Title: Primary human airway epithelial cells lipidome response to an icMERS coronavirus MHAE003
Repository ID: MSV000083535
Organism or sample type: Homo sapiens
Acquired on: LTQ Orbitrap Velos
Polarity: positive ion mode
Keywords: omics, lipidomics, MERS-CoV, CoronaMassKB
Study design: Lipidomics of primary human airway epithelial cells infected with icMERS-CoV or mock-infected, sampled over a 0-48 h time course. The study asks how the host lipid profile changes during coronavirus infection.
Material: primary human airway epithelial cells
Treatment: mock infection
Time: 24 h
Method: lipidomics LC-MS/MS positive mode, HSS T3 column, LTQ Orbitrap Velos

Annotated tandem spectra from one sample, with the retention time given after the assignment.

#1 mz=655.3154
strong (>30%): 655.316 [precursor] 599.254 [C31H32FN8O4+ (C4H8 lost)] 543.192 [C27H24FN8O4+] 369.183
medium (5-30%): 598.241 487.129 [C23H16FN8O4+] 313.121 283.110 181.026
weak (<5%): 597.236 580.234 542.179 541.177 387.196 339.173 331.131 257.057 231.079 227.047 175.016 165.091
ID: Best formula C35H39FN8O4 as [M+H]+; not identified further. Elutes at 16.8 min.

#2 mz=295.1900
strong (>30%): 295.188 [precursor]
medium (5-30%): 277.216 277.180 [C17H25O3+ (H2O lost)] 259.169 [C17H23O2+ (2 H2O lost)] 237.148 [C14H21O3+ (C3H6O lost)] 159.117 [C12H15+] 149.096 [C10H13O+] 137.096 [C9H13O+] 125.096 [C8H13O+] 123.117 [C9H15+] 123.080 [C8H11O+] 121.101 [C9H13+] 113.060 [C6H9O2+] 109.101 [C8H13+] 99.044 [C5H7O2+] 97.065 [C6H9O+] 95.086 [C7H11+]
weak (<5%): 249.184 [C16H25O2+ (CH2O2 lost)] 219.138 [C14H19O2+ (C3H8O2 lost)] 155.107 [C9H15O2+] 149.132 [C11H17+] 107.085 [C8H11+]
ID: The ion is C17H27O4+. Elutes at 6.6 min.

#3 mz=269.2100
strong (>30%): 195.138 [C12H19O2+ (C4H10O lost)]
medium (5-30%): 251.200 [C16H27O2+ (H2O lost)] 237.148 213.068 193.159 [C13H21O+ (C3H8O2 lost)] 151.148 [C11H19+] 149.133 [C11H17+] 139.075 [C8H11O2+] 137.096 [C9H13O+] 135.080 [C9H11O+] 123.117 [C9H15+] 121.101 [C9H13+] 109.101 [C8H13+]
weak (<5%): 233.190 [C16H25O+ (2 H2O lost)] 213.113 209.153 205.195 191.143 [C13H19O+ (C3H10O2 lost)] 175.148 129.102 123.080 95.086 [C7H11+]
ID: The ion is C16H29O3+. Elutes at 9.1 min.

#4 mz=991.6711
strong (>30%): 496.340 184.073 [C5H15NO4P+] 104.107 [C5H14NO+]
medium (5-30%): 478.330
weak (<5%): 510.356 313.273 258.110
ID: The ion is C48H101N2O14P2+. Elutes at 19.8 min.

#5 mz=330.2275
strong (>30%): 123.117 [C9H15+] 116.107 [C6H14NO+]
medium (5-30%): 330.228 [precursor] 142.123 [C8H16NO+] 115.039 [C5H7O3+]
weak (<5%): 198.185 133.049 95.086
ID: Ion C17H32NO5+, likely [M+H]+ of C17H31NO5; structure open. Likely class: Fatty Acyls. Elutes at 7.6 min.
Structure candidates for C17H31NO5 [M+H]+, most likely first: COCCN1C(C)(C)CC(OC(=O)CCCC(=O)O)CC1(C)C (in silico): 0.09; COCCN1C(C)(C)CC(OC(=O)CCC(=O)OC)CC1(C)C (in silico): 0.06; none of these: 0.85

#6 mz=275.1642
strong (>30%): 275.161 257.154 [C17H21O2+ (H2O lost)] 229.159 [C16H21O+ (CH2O2 lost)] 153.091 [C9H13O2+] 105.070 [C8H9+]
medium (5-30%): 247.169 [C16H23O2+ (CO lost)] 219.102 [C13H15O3+ (C4H8 lost)] 215.143 [C15H19O+ (C2H4O2 lost)] 205.086 [C12H13O3+ (C5H10 lost)] 201.127 [C14H17O+ (C3H6O2 lost)] 187.112 [C13H15O+ (C4H8O2 lost)] 173.096 [C12H13O+] 169.032 159.081 [C11H11O+] 149.060 [C9H9O2+] 135.080 [C9H11O+] 133.076 125.096 [C8H13O+] 123.080 [C8H11O+] 111.044 [C6H7O2+] 109.101 [C8H13+] 107.086 [C8H11+]
ID: Ion C17H23O3+, likely [M+H]+ of C17H22O3; structure open. Elutes at 11.6 min.

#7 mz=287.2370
strong (>30%): 287.238 [precursor] 135.081 [C9H11O+] 109.101 [C8H13+]
medium (5-30%): 269.304 268.301 231.175 [C16H23O+ (C4H8 lost)] 217.159 [C15H21O+ (C5H10 lost)] 203.143 [C14H19O+ (C6H12 lost)] 189.128 [C13H17O+ (C7H14 lost)] 175.112 [C12H15O+] 161.096 [C11H13O+] 149.096 [C10H13O+] 107.049 [C7H7O+] 95.086 [C7H11+]
weak (<5%): 177.128 177.068 165.164 [C12H21+] 163.112 [C11H15O+] 147.081 [C10H11O+] 133.065 121.065 97.101
ID: Ion C20H31O+, likely [M+H]+ of C20H30O; structure open. Elutes at 23.2 min.

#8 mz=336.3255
strong (>30%): 336.326 [precursor] 319.300 [C22H39O+ (NH3 lost)] 301.289 [C22H37+ (H2O + NH3 lost)]
medium (5-30%): 175.148 [C13H19+] 170.154 [C10H20NO+] 163.148 [C12H19+] 161.133 [C12H17+] 156.139 [C9H18NO+] 149.132 [C11H17+] 147.117 [C11H15+] 142.123 [C8H16NO+] 137.133 [C10H17+] 135.117 [C10H15+] 133.101 [C10H13+] 128.107 [C7H14NO+] 123.117 [C9H15+] 121.101 [C9H13+] 114.092 [C6H12NO+] 111.117 [C8H15+] 109.101 [C8H13+] 97.101 [C7H13+] 95.086 [C7H11+]
ID: The ion is C22H42NO+. Elutes at 21.4 min.

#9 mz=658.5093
strong (>30%): 133.086 [C6H13O3+]
medium (5-30%): 177.112 [C8H17O4+] 117.091 [C6H13O2+] 104.107
weak (<5%): 641.486 546.425 545.417 390.991 271.262 227.200 221.139 184.073 183.211 175.096 140.144 135.102 131.070 [C6H11O3+] 127.148 113.133 111.117 99.118 97.101 [C7H13+]
ID: Ion C33H72NO11+, likely [M+NH4]+ of C33H68O11; structure open. Likely class: Organooxygen compounds. Elutes at 20.9 min.
Structure candidates for C33H68O11 [M+NH4]+, most likely first: CC(C)CCCCCCCCCCOCCOCCOCCOCCOCCOCCOCCOCCOCCOCCO: 0.24; C13-Alcohol-10-ethoxylate, CCCCCCCCCCCCCOCCOCCOCCOCCOCCOCCOCCOCCOCCOCCO: 0.20; none of these: 0.56

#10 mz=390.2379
strong (>30%): 390.240 [precursor] 306.182 [C16H24N3O3+ (C5H8O lost)]
medium (5-30%): 372.229 [C21H30N3O3+ (H2O lost)] 289.155 [C16H21N2O3+] 288.171 [C16H22N3O2+]
weak (<5%): 334.139 333.137 320.198 [C17H26N3O3+ (C4H6O lost)] 305.174 304.167 292.202 [C16H26N3O2+ (C5H6O2 lost)] 205.097 138.092
ID: Ion C21H32N3O4+, likely [M+H]+ of C21H31N3O4; structure open. Elutes at 10.2 min.

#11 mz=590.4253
strong (>30%): 291.232 [C19H31O2+] 247.206 [C17H27O+] 165.091 [C10H13O2+] 147.080 [C10H11O+] 133.086 121.065 [C8H9O+] 103.039 [C4H7O3+]
medium (5-30%): 503.214 478.385 435.344 366.226 241.141 209.117 [C12H17O3+] 206.118 [C12H16NO2+] 191.107 [C12H15O2+] 177.112 163.112 [C11H15O+] 149.096 [C10H13O+] 140.144 135.080 [C9H11O+] 119.049 [C8H7O+]
weak (<5%): 451.375
ID: The ion is C31H60NO9+. Elutes at 17.5 min.

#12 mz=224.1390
strong (>30%): 224.139 [precursor]
medium (5-30%): 207.113 [C11H15N2O2+ (NH3 lost)] 141.066 [C6H9N2O2+ (C5H9N lost)] 124.039 [C6H6NO2+] 123.055 [C6H7N2O+]
weak (<5%): 206.129 [C11H16N3O+ (H2O lost)] 150.066 [C7H8N3O+ (C4H10O lost)] 140.082 [C6H10N3O+ (C5H8O lost)] 102.091 [C5H12NO+]
ID: Ion C11H18N3O2+, likely [M+H]+ of C11H17N3O2; structure open. Elutes at 10.7 min.

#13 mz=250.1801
strong (>30%): 194.117 [C11H16NO2+ (C4H8 lost)] 166.123 [C10H16NO+ (C5H8O lost)] 138.055 [C7H8NO2+]
medium (5-30%): 250.177 232.178 222.185 [C14H24NO+ (CO lost)] 193.123 [C12H17O2+ (C3H7N lost)] 180.110 179.107 [C11H15O2+ (C4H9N lost)] 176.115 175.112 [C12H15O+ (C3H9NO lost)] 152.079 151.076 [C9H11O2+ (C6H13N lost)] 150.100 149.096 [C10H13O+] 147.080 [C10H11O+] 136.084 135.080 [C9H11O+] 110.060 [C6H8NO+] 109.101 [C8H13+]
weak (<5%): 161.096 [C11H13O+ (C4H11NO lost)] 107.049 [C7H7O+]
ID: Ion C15H24NO2+, likely [M+H]+ of C15H23NO2; structure open. Elutes at 14.4 min.

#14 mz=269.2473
strong (>30%): 269.247 [precursor]
medium (5-30%): 251.237 [C17H31O+ (H2O lost)] 251.200 233.227 [C17H29+ (2 H2O lost)] 163.148 151.148 [C11H19+] 149.133 137.133 [C10H17+] 135.117 [C10H15+] 123.117 [C9H15+] 121.101 [C9H13+] 111.117 [C8H15+] 109.101 [C8H13+] 97.101 [C7H13+] 95.086 [C7H11+]
weak (<5%): 227.144 213.127 191.180 [C14H23+ (C3H10O2 lost)] 177.164 167.143 [C11H19O+] 165.164 [C12H21+] 107.086 [C8H11+]
ID: The ion is C17H33O2+. Elutes at 17.6 min.

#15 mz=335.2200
strong (>30%): 317.211 [C20H29O3+ (H2O lost)] 289.216 [C19H29O2+ (CH2O2 lost)] 149.060 [C9H9O2+]
medium (5-30%): 303.230 249.146 233.151 233.117 [C14H17O3+] 153.128 [C10H17O+] 137.096 [C9H13O+] 125.096 [C8H13O+] 123.117 [C9H15+] 123.081 [C8H11O+] 121.101 [C9H13+] 109.101 [C8H13+] 95.086 [C7H11+]
weak (<5%): 293.248 279.160 [C16H23O4+ (C4H8 lost)] 195.139 [C12H19O2+] 139.112 [C9H15O+] 135.117 [C10H15+] 133.101 [C10H13+] 97.065 [C6H9O+]
ID: Best ion formula, uncertain: C20H31O4+. Elutes at 11.7 min.

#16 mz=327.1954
strong (>30%): 205.122 [C13H17O2+]
medium (5-30%): 327.195 [precursor] 309.185 [C21H25O2+ (H2O lost)] 187.112 [C13H15O+] 177.127 [C12H17O+] 163.112 [C11H15O+] 161.096 [C11H13O+] 151.075 [C9H11O2+] 149.060 [C9H9O2+] 140.143 135.080 [C9H11O+]
weak (<5%): 267.193 267.138 214.216 205.083 177.091 [C11H13O2+] 159.080 149.096 133.065 107.049 98.984
ID: The ion is C21H27O3+. Elutes at 17.1 min.

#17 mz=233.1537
strong (>30%): 233.154 [precursor]
medium (5-30%): 215.143 [C15H19O+ (H2O lost)] 205.123 [C13H17O2+ (C2H4 lost)] 177.091 [C11H13O2+ (C4H8 lost)] 149.060 [C9H9O2+ (C6H12 lost)] 135.081 [C9H11O+ (C6H10O lost)]
weak (<5%): 191.106 [C12H15O2+ (C3H6 lost)] 189.128 [C13H17O+ (C2H4O lost)] 187.112 [C13H15O+ (C2H6O lost)] 177.164 [C13H21+ (C2O2 lost)] 177.127 [C12H17O+ (C3H4O lost)] 176.115 175.112 [C12H15O+ (C3H6O lost)] 163.148 [C12H19+ (C3H2O2 lost)] 163.112 [C11H15O+ (C4H6O lost)] 159.081 [C11H11O+ (C4H10O lost)] 149.133 [C11H17+ (C4H4O2 lost)] 149.096 [C10H13O+ (C5H8O lost)] 135.117 [C10H15+ (C5H6O2 lost)] 121.101 [C9H13+] 111.081 [C7H11O+] 107.050 [C7H7O+]
ID: Ion C15H21O2+, likely [M+H]+ of C15H20O2; structure open. Elutes at 13.3 min.

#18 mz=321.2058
strong (>30%): 303.232 303.193 263.200 [C17H27O2+ (C2H2O2 lost)] 235.133 [C14H19O3+ (C5H10O lost)] 175.075 [C11H11O2+] 149.132 [C11H17+] 149.060 [C9H9O2+] 139.112 [C9H15O+] 137.096 [C9H13O+] 135.080 [C9H11O+] 123.117 [C9H15+] 123.081 [C8H11O+] 121.101 [C9H13+] 113.060 [C6H9O2+] 109.101 [C8H13+] 95.086 [C7H11+]
medium (5-30%): 291.190 221.152 163.148 [C12H19+] 137.133 [C10H17+] 135.116 [C10H15+] 125.096 [C8H13O+]
ID: Best ion formula, uncertain: C19H29O4+. Elutes at 11.5 min.

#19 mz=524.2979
strong (>30%): 481.233 339.290 [C21H39O3+] 164.009 106.050 [C3H8NO3+]
medium (5-30%): 396.319 395.313 383.256 [C18H40O6P+] 361.273 [C23H37O3+] 352.283 [C21H38NO3+] 283.188 265.252 [C18H33O+] 227.201 [C14H27O2+] 227.165 [C13H23O3+] 167.981 155.011 [C3H8O5P+] 120.966 109.101 [C8H13+]
weak (<5%): 411.312 184.074 [C5H15NO4P+] 170.118 [C9H16NO2+] 121.101 [C9H13+] 95.086 [C7H11+]
ID: Ion C24H47NO9P+, likely [M+H]+ of C24H46NO9P; structure open. Likely class: Glycerophospholipids. Elutes at 17.4 min.

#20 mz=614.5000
strong (>30%): 596.490 [C35H66NO6+ (H2O lost)] 427.307 [C24H43O6+]
medium (5-30%): 581.466 [C34H63NO6+•] 502.369 484.365 [C27H50NO6+] 475.400 [C27H55O6+] 442.366 330.241 273.183 140.144 [C9H18N+]
weak (<5%): 539.431 [C32H59O6+ (C3H9NO lost)] 524.445 502.428 501.417 469.341 460.415 412.317 363.275 355.261 140.107 122.097
ID: Level 4: C35H67NO7 | [M+H]+. Elutes at 23.6 min.

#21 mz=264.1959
strong (>30%): 264.196 [precursor] 208.133 [C12H18NO2+ (C4H8 lost)] 166.123 [C10H16NO+ (C6H10O lost)]
medium (5-30%): 222.185 [C14H24NO+ (C2H2O lost)] 152.071 [C8H10NO2+] 138.055 [C7H8NO2+]
weak (<5%): 246.220 236.201 180.138 151.148 110.060 109.101 96.081
ID: Ion C16H26NO2+, likely [M+H]+ of C16H25NO2; structure open. Elutes at 15.1 min.
Structure candidates for C16H25NO2 [M+H]+, most likely first: N-(3,5-ditert-butyl-2-hydroxyphenyl)acetamide, CC(=O)Nc1cc(C(C)(C)C)cc(C(C)(C)C)c1O: 0.10; N-(3,5-ditert-butyl-4-hydroxyphenyl)acetamide, CC(=O)Nc1cc(C(C)(C)C)c(O)c(C(C)(C)C)c1: 0.09; none of these: 0.81

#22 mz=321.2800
strong (>30%): 321.279 [precursor]
medium (5-30%): 303.268 [C21H35O+ (H2O lost)] 235.206 [C16H27O+ (C5H10O lost)] 233.117 193.159 [C13H21O+] 179.143 [C12H19O+] 151.112 [C10H15O+] 149.133 [C11H17+] 139.112 [C9H15O+] 137.096 [C9H13O+] 123.117 [C9H15+] 121.101 [C9H13+] 109.101 [C8H13+]
weak (<5%): 265.136 261.221 [C18H29O+ (C3H8O lost)] 177.127 [C12H17O+] 163.148 [C12H19+] 151.148 [C11H19+] 149.060 135.117 [C10H15+] 119.086 [C9H11+] 95.086 [C7H11+]
ID: Ion C21H37O2+, likely [M+H]+ of C21H36O2; structure open. Elutes at 16.0 min.

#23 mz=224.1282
strong (>30%): 224.128 [precursor] 165.055 [C9H9O3+ (C3H9N lost)]
medium (5-30%): 121.065 [C8H9O+] 93.070 [C7H9+]
weak (<5%): 206.117 [C12H16NO2+ (H2O lost)] 206.081 188.107 183.914 167.155 165.962 164.957 164.144 119.050 91.054
ID: The ion is C12H18NO3+. Elutes at 0.5 min.
